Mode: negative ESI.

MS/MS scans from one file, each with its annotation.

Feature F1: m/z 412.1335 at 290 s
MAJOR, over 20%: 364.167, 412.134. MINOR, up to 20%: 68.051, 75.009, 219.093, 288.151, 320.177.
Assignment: Level 4: C21H22N3O4S-.
Peak formulas, by exact mass: 75.009 C2H3O3-; 364.167 C21H22N3O3-; 412.134 C21H22N3O4S- precursor

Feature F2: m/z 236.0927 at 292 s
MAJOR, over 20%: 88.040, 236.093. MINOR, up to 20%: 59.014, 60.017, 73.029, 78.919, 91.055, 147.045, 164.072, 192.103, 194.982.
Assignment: N-lactoyl-phenylalanine, C12H15NO4, [M-H]-, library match (level 2). SMILES CC(O)C(=O)NC(Cc1ccccc1)C(=O)O. Class: Carboxylic acids and derivatives.
Peak formulas, by exact mass: 73.029 C3H5O2-; 88.040 C3H6NO2-; 91.055 C7H7-; 147.045 C9H7O2-; 164.072 C9H10NO2-; 192.103 C11H14NO2-; 236.093 C12H14NO4- precursor

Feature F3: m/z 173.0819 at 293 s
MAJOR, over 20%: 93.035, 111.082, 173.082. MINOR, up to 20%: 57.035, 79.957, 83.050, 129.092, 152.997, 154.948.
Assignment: Formula C8H14O4, ion [M-H]-. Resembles Suberic acid (O=C(O)CCCCCCC(=O)O) but not peak for peak; possibly an isomer. In shorthand, FA 8:1;O2. Belongs to Lipids and lipid-like molecules > Fatty Acyls.
Peak formulas, by exact mass: 57.035 C3H5O-; 83.050 C5H7O-; 111.082 C7H11O-; 129.092 C7H13O2-; 173.082 C8H13O4- precursor

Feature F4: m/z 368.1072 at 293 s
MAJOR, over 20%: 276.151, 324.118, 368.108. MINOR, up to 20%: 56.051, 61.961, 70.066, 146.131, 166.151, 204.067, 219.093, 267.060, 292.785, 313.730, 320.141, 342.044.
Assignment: Level 4: C19H18N3O3S-.
Peak formulas, by exact mass: 56.051 C3H6N-; 219.093 C15H11N2-; 267.060 C15H11N2OS-; 276.151 C18H18N3-; 320.141 C19H18N3O2-; 324.118 C18H18N3OS-; 368.108 C19H18N3O3S- precursor

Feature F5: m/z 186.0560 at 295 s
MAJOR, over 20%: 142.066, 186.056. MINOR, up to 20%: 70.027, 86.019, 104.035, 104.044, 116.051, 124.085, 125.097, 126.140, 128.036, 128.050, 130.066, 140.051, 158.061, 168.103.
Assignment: The ion is C11H8NO2-.
Peak formulas, by exact mass: 128.050 C9H6N-; 130.066 C9H8N-; 140.051 C10H6N-; 142.066 C10H8N-; 158.061 C10H8NO-; 186.056 C11H8NO2- precursor

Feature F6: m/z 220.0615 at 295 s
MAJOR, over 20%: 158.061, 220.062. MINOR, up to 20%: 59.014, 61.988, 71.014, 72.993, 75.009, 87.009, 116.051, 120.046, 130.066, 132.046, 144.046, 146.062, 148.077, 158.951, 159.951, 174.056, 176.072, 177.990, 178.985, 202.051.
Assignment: The ion is C11H10NO4-. Likely class: Indoles and derivatives.
Peak formulas, by exact mass: 59.014 C2H3O2-; 71.014 C3H3O2-; 72.993 C2HO3-; 75.009 C2H3O3-; 87.009 C3H3O3-; 120.046 C7H6NO-; 130.066 C9H8N-; 132.046 C8H6NO-; 144.046 C9H6NO-; 146.062 C9H8NO-; 148.077 C9H10NO-; 158.061 C10H8NO-; 174.056 C10H8NO2-; 176.072 C10H10NO2-; 202.051 C11H8NO3-; 220.062 C11H10NO4- precursor

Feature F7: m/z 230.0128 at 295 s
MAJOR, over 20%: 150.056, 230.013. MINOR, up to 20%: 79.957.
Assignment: Likely formula C8H9NO5S ([M-H]-, ion C8H8NO5S-).
Peak formulas, by exact mass: 150.056 C8H8NO2-; 230.013 C8H8NO5S- precursor
Candidates for C8H9NO5S [M-H]-, with the chance of each: Paracetamol sulfate, CC(=O)Nc1ccc(OS(=O)(=O)O)cc1 (0.16); none of these (0.84)

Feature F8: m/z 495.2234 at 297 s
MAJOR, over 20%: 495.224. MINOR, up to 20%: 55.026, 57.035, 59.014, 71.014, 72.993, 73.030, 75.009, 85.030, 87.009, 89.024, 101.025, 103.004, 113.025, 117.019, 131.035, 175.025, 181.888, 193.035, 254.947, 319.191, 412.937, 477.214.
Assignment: Likely formula C25H36O10 ([M-H]-, ion C25H35O10-).
Peak formulas, by exact mass: 57.035 C3H5O-; 59.014 C2H3O2-; 71.014 C3H3O2-; 72.993 C2HO3-; 73.030 C3H5O2-; 75.009 C2H3O3-; 85.030 C4H5O2-; 87.009 C3H3O3-; 89.024 C3H5O3-; 101.025 C4H5O3-; 103.004 C3H3O4-; 113.025 C5H5O3-; 117.019 C4H5O4-; 131.035 C5H7O4-; 175.025 C6H7O6-; 193.035 C6H9O7-; 319.191 C19H27O4-; 477.214 C25H33O9-; 495.224 C25H35O10- precursor

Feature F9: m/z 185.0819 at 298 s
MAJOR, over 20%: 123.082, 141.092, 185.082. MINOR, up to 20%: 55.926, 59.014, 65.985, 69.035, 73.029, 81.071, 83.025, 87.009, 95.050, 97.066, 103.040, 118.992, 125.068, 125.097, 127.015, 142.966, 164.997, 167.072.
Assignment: Likely formula C9H14O4 ([M-H]-, ion C9H13O4-).
Peak formulas, by exact mass: 59.014 C2H3O2-; 103.040 C4H7O3-; 123.082 C8H11O-; 141.092 C8H13O2-; 185.082 C9H13O4- precursor

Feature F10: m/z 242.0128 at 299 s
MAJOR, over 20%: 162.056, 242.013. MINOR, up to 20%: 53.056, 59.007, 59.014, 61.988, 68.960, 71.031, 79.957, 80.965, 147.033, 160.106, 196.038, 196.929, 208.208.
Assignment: Likely formula C9H9NO5S ([M-H]-, ion C9H8NO5S-). Likely class: Organic sulfuric acids and derivatives.
Peak formulas, by exact mass: 59.014 C2H3O2-; 162.056 C9H8NO2-; 242.013 C9H8NO5S- precursor
Candidates for C9H9NO5S [M-H]-, with the chance of each: (6-methoxy-1H-indol-5-yl) hydrogen sulfate, COc1cc2[nH]ccc2cc1OS(=O)(=O)O (0.19); Cn1ccc2cc(OS(=O)(=O)O)c(O)cc21 (in silico) (0.07); none of these (0.74)

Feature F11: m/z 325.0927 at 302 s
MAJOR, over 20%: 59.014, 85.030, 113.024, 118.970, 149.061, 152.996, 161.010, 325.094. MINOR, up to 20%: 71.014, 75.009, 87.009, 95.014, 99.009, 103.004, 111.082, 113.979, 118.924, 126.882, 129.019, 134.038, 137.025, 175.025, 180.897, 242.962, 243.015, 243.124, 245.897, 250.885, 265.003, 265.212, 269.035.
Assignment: Likely formula C15H18O8 ([M-H]-, ion C15H17O8-). Likely class: Organooxygen compounds.
Peak formulas, by exact mass: 59.014 C2H3O2-; 71.014 C3H3O2-; 75.009 C2H3O3-; 85.030 C4H5O2-; 87.009 C3H3O3-; 95.014 C5H3O2-; 99.009 C4H3O3-; 103.004 C3H3O4-; 111.082 C7H11O-; 113.024 C5H5O3-; 129.019 C5H5O4-; 134.038 C8H6O2-•; 137.025 C7H5O3-; 149.061 C9H9O2-; 175.025 C6H7O6-; 243.015 C9H7O8-; 325.094 C15H17O8- precursor
Candidates for C15H18O8 [M-H]-, with the chance of each: 4-vinylguaiacol glucuronide, C=Cc1ccc(OC2OC(C(=O)O)C(O)C(O)C2O)c(OC)c1 (0.30); none of these (0.70)

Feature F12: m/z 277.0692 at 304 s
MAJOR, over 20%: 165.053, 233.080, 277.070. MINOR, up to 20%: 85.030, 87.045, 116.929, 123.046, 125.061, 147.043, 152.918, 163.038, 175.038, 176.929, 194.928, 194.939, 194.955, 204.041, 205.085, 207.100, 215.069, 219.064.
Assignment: Likely formula C12H16O6 ([M+Na-2H]-, ion C12H14NaO6-). This ion alone may not settle the call.
Peak formulas, by exact mass: 165.053 C7H10NaO3-; 175.038 C8H8NaO3-; 233.080 C11H14NaO4-; 277.070 C12H14NaO6- precursor

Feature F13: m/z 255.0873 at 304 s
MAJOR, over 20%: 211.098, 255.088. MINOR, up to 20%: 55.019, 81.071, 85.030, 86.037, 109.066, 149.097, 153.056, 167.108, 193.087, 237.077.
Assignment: Likely formula C12H16O6 ([M-H]-, ion C12H15O6-).
Peak formulas, by exact mass: 167.108 C10H15O2-; 211.098 C11H15O4-; 255.088 C12H15O6- precursor

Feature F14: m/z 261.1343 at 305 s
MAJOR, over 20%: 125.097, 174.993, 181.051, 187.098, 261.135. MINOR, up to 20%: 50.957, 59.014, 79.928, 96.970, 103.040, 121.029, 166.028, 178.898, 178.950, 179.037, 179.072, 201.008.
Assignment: The ion is C12H21O6-.
Peak formulas, by exact mass: 59.014 C2H3O2-; 103.040 C4H7O3-; 121.029 C7H5O2-; 125.097 C8H13O-; 179.072 C10H11O3-; 181.051 C9H9O4-; 187.098 C9H15O4-; 261.135 C12H21O6- precursor

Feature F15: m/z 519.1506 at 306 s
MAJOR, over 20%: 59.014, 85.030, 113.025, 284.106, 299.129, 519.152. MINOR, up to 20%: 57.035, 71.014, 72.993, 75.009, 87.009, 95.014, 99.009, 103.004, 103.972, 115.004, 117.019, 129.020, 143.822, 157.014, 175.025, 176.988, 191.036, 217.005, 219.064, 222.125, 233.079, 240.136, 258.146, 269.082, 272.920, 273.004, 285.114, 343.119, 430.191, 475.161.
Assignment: Likely formula C25H28O12 ([M-H]-, ion C25H27O12-).
Peak formulas, by exact mass: 57.035 C3H5O-; 59.014 C2H3O2-; 71.014 C3H3O2-; 75.009 C2H3O3-; 85.030 C4H5O2-; 87.009 C3H3O3-; 95.014 C5H3O2-; 99.009 C4H3O3-; 103.004 C3H3O4-; 113.025 C5H5O3-; 115.004 C4H3O4-; 117.019 C4H5O4-; 129.020 C5H5O4-; 157.014 C6H5O5-; 175.025 C6H7O6-; 176.988 CH5O10-; 269.082 C16H13O4-; 284.106 C17H16O4-•; 285.114 C17H17O4-; 299.129 C18H19O4-; 343.119 C19H19O6-; 519.152 C25H27O12- precursor

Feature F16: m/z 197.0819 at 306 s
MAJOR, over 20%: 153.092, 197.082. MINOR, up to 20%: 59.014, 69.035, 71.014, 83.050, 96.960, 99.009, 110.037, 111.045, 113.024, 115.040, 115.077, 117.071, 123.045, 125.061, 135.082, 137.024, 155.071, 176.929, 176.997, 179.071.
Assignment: Likely formula C10H14O4 ([M-H]-, ion C10H13O4-).
Peak formulas, by exact mass: 59.014 C2H3O2-; 111.045 C6H7O2-; 113.024 C5H5O3-; 135.082 C9H11O-; 137.024 C7H5O3-; 153.092 C9H13O2-; 179.071 C10H11O3-; 197.082 C10H13O4- precursor

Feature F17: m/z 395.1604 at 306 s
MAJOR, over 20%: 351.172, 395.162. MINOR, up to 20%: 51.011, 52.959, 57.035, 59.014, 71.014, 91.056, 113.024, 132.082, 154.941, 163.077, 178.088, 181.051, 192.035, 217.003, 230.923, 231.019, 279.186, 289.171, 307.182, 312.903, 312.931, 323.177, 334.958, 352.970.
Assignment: [M-H]- of C22H24N2O5: Benazeprilat, O=C(O)CN1C(=O)C(NC(CCc2ccccc2)C(=O)O)CCc2ccccc21, or an isomer much like it. Likely class: Carboxylic acids and derivatives.
Peak formulas, by exact mass: 51.011 C3HN-•; 57.035 C3H5O-; 59.014 C2H3O2-; 71.014 C3H3O2-; 91.056 C7H7-; 113.024 C5H5O3-; 132.082 C9H10N-; 163.077 C10H11O2-; 178.088 C10H12NO2-; 181.051 C9H9O4-; 279.186 C19H23N2-; 289.171 C20H21N2-; 307.182 C20H23N2O-; 323.177 C20H23N2O2-; 351.172 C21H23N2O3-; 395.162 C22H23N2O5- precursor
Candidates for C22H24N2O5 [M-H]-, with the chance of each: Benazeprilat, O=C(O)CN1C(=O)C(NC(CCc2ccccc2)C(=O)O)CCc2ccccc21 (1.00); none of these (0.00)

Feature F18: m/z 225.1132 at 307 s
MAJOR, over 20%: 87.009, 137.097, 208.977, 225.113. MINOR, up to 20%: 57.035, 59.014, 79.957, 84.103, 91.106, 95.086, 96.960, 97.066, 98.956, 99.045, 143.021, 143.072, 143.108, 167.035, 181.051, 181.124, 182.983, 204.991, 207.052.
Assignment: The ion is C12H17O4-.
Peak formulas, by exact mass: 59.014 C2H3O2-; 87.009 C3H3O3-; 97.066 C6H9O-; 137.097 C9H13O-; 143.072 C7H11O3-; 181.124 C11H17O2-; 225.113 C12H17O4- precursor
